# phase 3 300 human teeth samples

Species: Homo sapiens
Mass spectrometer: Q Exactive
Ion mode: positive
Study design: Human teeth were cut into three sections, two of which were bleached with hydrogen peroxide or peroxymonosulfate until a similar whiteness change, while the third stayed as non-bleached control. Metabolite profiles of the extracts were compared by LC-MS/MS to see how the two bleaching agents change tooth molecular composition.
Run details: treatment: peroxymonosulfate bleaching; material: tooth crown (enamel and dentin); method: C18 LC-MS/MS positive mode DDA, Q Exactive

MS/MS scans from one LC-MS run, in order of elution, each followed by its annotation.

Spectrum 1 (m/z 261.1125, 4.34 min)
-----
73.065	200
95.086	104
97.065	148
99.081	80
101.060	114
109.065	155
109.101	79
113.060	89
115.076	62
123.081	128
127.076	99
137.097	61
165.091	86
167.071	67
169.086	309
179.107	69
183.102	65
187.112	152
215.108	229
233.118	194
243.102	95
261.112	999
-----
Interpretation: Level 4: C15H17O4+.
Annotated peaks: 73.065 C4H9O+ | 95.086 C7H11+ | 97.065 C6H9O+ | 99.081 C6H11O+ | 101.060 C5H9O2+ | 109.065 C7H9O+ | 109.101 C8H13+ | 113.060 C6H9O2+ | 115.076 C6H11O2+ | 127.076 C7H11O2+ | 137.097 C9H13O+ | 165.091 C10H13O2+ (loss of C5H4O2) | 167.071 C9H11O3+ (loss of C6H6O) | 169.086 C9H13O3+ (loss of C6H4O) | 179.107 C11H15O2+ (loss of C4H2O2) | 187.112 C13H15O+ (loss of C2H2O3) | 215.108 C14H15O2+ (loss of CH2O2) | 233.118 C14H17O3+ (loss of CO) | 243.102 C15H15O3+ (loss of H2O) | 261.112 C15H17O4+ (precursor)

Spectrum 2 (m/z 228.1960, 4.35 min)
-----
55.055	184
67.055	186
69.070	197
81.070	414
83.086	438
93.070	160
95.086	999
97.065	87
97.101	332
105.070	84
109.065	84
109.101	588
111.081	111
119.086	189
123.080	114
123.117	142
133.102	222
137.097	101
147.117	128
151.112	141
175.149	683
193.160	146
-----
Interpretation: The ion is C13H26NO2+. Likely class: Fatty Acyls.
Annotated peaks: 55.055 C4H7+ | 67.055 C5H7+ | 69.070 C5H9+ | 81.070 C6H9+ | 83.086 C6H11+ | 93.070 C7H9+ | 95.086 C7H11+ | 97.065 C6H9O+ | 97.101 C7H13+ | 105.070 C8H9+ | 109.065 C7H9O+ | 109.101 C8H13+ | 111.081 C7H11O+ | 119.086 C9H11+ | 123.117 C9H15+ | 133.102 C10H13+ (loss of C3H13NO2) | 147.117 C11H15+ (loss of C2H11NO2) | 151.112 C10H15O+ (loss of C3H11NO) | 175.149 C13H19+ (loss of 2 H2O + NH3) | 193.160 C13H21O+ (loss of H2O + NH3)

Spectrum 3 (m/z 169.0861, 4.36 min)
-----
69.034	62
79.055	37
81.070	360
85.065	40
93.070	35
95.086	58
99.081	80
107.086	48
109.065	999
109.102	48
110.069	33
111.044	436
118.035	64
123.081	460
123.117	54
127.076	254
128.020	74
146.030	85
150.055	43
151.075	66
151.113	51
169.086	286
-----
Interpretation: The ion is C9H13O3+.
Annotated peaks: 69.034 C4H5O+ | 81.070 C6H9+ (loss of C3H4O3) | 85.065 C5H9O+ (loss of C4H4O2) | 95.086 C7H11+ (loss of C2H2O3) | 99.081 C6H11O+ (loss of C3H2O2) | 107.086 C8H11+ (loss of CH2O3) | 109.065 C7H9O+ (loss of C2H4O2) | 111.044 C6H7O2+ (loss of C3H6O) | 127.076 C7H11O2+ (loss of C2H2O) | 151.075 C9H11O2+ (loss of H2O) | 169.086 C9H13O3+ (precursor)
